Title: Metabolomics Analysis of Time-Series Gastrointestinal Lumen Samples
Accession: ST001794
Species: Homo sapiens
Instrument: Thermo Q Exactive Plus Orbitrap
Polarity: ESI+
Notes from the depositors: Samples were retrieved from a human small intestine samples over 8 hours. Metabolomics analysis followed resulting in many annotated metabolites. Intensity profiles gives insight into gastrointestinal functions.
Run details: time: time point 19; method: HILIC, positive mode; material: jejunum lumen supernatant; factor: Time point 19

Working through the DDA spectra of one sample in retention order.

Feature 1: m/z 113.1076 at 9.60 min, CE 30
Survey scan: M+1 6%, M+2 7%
tall (>33%): 113.1076 [C6H13N2+ precursor] 96.0810 [C6H10N+ (loss of NH3)] 70.0654 [C4H8N+ (loss of C2H5N)]
medium (8-33%): 58.0655 [C3H8N+ (loss of C3H5N)]
short (<8%): 94.0649 81.0571 79.0545 72.0810 [C4H10N+ (loss of C2H3N)] 56.0499 [C3H6N+ (loss of C3H7N)] 53.0390
ID: Ion C6H13N2+, likely [M+H]+ of C6H12N2; structure open. (p = 0.96)

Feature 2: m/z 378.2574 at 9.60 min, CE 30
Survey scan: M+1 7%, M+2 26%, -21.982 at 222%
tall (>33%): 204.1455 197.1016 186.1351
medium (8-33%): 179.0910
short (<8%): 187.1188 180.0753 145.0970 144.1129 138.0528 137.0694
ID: No confident match or formula.

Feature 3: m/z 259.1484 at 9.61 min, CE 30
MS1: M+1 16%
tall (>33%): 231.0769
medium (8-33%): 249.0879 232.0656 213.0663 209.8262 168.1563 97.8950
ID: Unassigned.

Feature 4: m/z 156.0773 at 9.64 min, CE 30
tall (>33%): 110.0716 [C5H8N3+ histidine immonium]
medium (8-33%): 156.0773 [C6H10N3O2+ precursor] 113.1076
short (<8%): 139.1403 95.0607 [C5H7N2+ (loss of CH3NO2)] 83.0607
ID: C6H9N3O2, seen as [M+H]+; assigned to histidine, NC(Cc1c[nH]cn1)C(=O)O. Class: Carboxylic acids and derivatives. (p = 0.92).
Candidates for C6H9N3O2 [M+H]+, with the chance of each: histidine, NC(Cc1c[nH]cn1)C(=O)O: 92% | other: 8%

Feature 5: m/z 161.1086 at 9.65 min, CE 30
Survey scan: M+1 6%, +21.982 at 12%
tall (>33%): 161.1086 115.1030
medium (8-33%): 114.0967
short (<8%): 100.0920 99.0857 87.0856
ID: No annotation.
